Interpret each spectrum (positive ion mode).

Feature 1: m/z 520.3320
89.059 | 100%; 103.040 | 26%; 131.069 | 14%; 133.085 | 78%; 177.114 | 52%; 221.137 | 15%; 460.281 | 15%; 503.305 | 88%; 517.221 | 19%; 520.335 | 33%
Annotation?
The ion is C22H50NO12+. Class: Organooxygen compounds. Confidence 0.98. It comes off at 1.1 min.

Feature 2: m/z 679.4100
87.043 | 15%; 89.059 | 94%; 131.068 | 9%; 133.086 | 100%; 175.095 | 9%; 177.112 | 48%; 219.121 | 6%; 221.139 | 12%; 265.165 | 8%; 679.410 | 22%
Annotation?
The ion is C30H63O16+. Confidence 0.98. It comes off at 2.4 min.

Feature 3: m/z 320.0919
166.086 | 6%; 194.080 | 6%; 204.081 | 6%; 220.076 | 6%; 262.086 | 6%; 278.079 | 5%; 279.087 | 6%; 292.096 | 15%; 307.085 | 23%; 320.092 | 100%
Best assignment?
The ion is C19H14NO4+. Confidence 1.00. It comes off at 2.6 min.
Possible structures for C19H14NO4 [M]+ (probability): Coptisine, c1c2c(cc3c1OCO3)-c1cc3ccc4c(c3c[n+]1CC2)OCO4, p=15% | something else, p=85%

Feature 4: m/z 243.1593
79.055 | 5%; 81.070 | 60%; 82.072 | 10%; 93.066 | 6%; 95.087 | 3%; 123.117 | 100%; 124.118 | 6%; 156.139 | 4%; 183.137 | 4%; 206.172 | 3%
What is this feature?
Likely formula C13H22O4 ([M+H]+, ion C13H23O4+). Confidence 0.93. It comes off at 3.5 min.

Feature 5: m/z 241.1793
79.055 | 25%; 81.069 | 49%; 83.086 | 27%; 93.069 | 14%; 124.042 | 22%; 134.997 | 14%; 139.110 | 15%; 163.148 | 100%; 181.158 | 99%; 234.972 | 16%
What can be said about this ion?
Likely formula C14H24O3 ([M+H]+, ion C14H25O3+). Confidence 0.83. It comes off at 3.6 min.

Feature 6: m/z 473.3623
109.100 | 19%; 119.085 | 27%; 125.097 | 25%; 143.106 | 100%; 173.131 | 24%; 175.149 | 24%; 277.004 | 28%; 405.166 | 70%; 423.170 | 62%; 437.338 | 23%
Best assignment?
The ion is C30H49O4+. Confidence 1.00. It comes off at 3.6 min.

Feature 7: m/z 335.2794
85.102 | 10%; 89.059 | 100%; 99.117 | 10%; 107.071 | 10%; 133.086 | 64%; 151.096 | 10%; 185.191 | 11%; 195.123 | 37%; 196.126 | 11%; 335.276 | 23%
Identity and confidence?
The ion is C18H39O5+. Confidence 1.00. It comes off at 4.2 min.

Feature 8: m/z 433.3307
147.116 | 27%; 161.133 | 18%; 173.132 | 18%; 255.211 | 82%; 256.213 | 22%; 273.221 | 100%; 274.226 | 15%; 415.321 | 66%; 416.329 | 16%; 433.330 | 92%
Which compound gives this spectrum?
The ion is C27H45O4+. Confidence 1.00. It comes off at 4.8 min.

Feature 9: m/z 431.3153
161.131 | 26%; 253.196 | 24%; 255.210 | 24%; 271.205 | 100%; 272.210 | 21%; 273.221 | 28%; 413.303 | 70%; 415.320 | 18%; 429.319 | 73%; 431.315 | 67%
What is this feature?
Likely formula C27H42O4 ([M+H]+, ion C27H43O4+). Confidence 0.95. It comes off at 4.9 min.
Possible structures for C27H42O4 [M+H]+ (probability): CC1C2C(CC3C4CCC5CC(O)CCC5(C)C4C=CC32C)OC12CCC(C)(O)CO2, p=7% | 1beta-Hydroxycrabbogenin, C=C1CCC2(OC1)OC1CC3C4CCC5CC(O)CC(O)C5(C)C4CCC3(C)C1C2C, p=6% | something else, p=87%

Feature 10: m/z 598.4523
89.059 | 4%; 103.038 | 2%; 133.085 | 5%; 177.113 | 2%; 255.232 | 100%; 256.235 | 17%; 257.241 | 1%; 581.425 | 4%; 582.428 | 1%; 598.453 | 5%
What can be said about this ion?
Likely formula C30H60O10 ([M+NH4]+, ion C30H64NO10+). Confidence 0.95. It comes off at 5.1 min.
Possible structures for C30H60O10 [M+NH4]+ (probability): CCCCCCCCCCCCCC(=O)OCCOCCOCCOCCOCCOCCOCCOCCO, p=57% | something else, p=43%

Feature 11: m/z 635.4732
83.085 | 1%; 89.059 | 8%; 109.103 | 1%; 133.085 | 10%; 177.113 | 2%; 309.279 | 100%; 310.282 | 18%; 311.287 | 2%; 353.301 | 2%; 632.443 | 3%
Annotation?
The ion is C34H67O10+. Confidence 0.98. It comes off at 5.9 min.

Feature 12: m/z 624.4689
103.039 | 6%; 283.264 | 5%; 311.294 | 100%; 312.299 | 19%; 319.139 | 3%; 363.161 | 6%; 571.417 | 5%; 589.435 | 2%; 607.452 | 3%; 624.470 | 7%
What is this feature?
Likely formula C32H62O10 ([M+NH4]+, ion C32H66NO10+). Confidence 0.96. It comes off at 6.5 min.
Possible structures for C32H62O10 [M+NH4]+ (probability): polysorbate 60, CCCCCCCCCCCCCCCCCC(=O)OCCOCC(OCCO)C1OCC(OCCO)C1OCCO, p=30% | CCCCCCCCCCCCCCCCCC(=O)OCCOCCOCCOCCOCCOCCOCC(=O)O, p=30% | something else, p=40%

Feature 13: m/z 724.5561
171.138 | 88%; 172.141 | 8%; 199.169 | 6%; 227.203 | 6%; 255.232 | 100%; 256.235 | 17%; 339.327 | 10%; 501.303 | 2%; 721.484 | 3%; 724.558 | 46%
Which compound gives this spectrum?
Likely formula C38H74O11 ([M+NH4]+, ion C38H78NO11+). Class: Glycerolipids. Confidence 0.96. It comes off at 7.0 min.
Possible structures for C38H74O11 [M+NH4]+ (probability): CCCCCCCCCCCCCC(=O)OCCOCCOCCOCCOCCOCCOCCOCCOC(=O)CCCCCCC (in silico), p=18% | CCCCCCCCCCCC(=O)OCCOCCOCCOCCOCCOCCOCCOCCOC(=O)CCCCCCCCC, p=4% | something else, p=78%

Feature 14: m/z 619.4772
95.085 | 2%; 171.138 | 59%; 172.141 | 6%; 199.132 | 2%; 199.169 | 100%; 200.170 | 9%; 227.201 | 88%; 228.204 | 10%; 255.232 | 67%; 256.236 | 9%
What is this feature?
The ion is C34H67O9+. This ion alone may not settle the call. Confidence 0.96. It comes off at 7.3 min.

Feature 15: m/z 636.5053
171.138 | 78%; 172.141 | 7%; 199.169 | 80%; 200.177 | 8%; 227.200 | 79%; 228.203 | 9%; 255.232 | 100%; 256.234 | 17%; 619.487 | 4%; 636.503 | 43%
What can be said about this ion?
Likely formula C34H66O9 ([M+NH4]+, ion C34H70NO9+). Confidence 0.96. It comes off at 7.3 min.
Possible structures for C34H66O9 [M+NH4]+ (probability): CCCCCCCCCCCCCC(=O)OCCOCCOCCOCCOCCOCCOC(=O)CCCCCCC (in silico), p=20% | CCCCCCCCCCCC(=O)OCCOCCOCCOCCOCCOCCOC(=O)CCCCCCCCC, p=3% | something else, p=77%

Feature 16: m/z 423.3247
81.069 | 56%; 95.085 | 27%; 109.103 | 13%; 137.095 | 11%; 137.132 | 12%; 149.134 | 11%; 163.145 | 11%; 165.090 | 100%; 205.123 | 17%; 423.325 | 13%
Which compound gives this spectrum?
The ion is C29H43O2+. Confidence 1.00. It comes off at 8.0 min.
Possible structures (probability): Vatiquinone, CC(C)=CCCC(C)=CCCC(C)=CCCC(C)(O)CCC1=C(C)C(=O)C(C)=C(C)C1=O as [M+H-H2O]+, p=30% | CC(C)=CCCC(C)=CC=CC(C)=CCCC1(C)CCc2c(C)c(O)c(C)c(C)c2O1 as [M+H]+, p=10% | something else, p=60%

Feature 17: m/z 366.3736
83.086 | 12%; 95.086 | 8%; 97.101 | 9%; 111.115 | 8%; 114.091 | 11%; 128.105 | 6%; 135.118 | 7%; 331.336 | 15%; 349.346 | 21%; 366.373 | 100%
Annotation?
Likely formula C24H47NO ([M+H]+, ion C24H48NO+). Confidence 0.94. It comes off at 8.1 min.

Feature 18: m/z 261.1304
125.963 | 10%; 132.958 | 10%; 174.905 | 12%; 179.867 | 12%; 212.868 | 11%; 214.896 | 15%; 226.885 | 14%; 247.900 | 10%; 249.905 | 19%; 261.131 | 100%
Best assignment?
No annotation. It comes off at 11.2 min.

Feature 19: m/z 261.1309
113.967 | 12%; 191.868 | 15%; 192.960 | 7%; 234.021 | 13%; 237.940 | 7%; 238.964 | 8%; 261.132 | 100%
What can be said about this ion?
Not annotated. It comes off at 11.2 min.

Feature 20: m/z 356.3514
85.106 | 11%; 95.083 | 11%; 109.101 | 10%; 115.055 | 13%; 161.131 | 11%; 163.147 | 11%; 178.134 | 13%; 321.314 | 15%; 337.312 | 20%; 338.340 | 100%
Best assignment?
The ion is C22H46NO2+. Confidence 0.98. It comes off at 11.9 min.

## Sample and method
Sample origin: Homo sapiens
Instrument: maXis
Method: RP C18 LC-MS/MS positive, maXis qTOF
Extract: 90% ethanol
Material: feces (swab extract)
Title: AMG 500 antibiotics 09222016
Tags: Fecal, American Gut, antibiotic
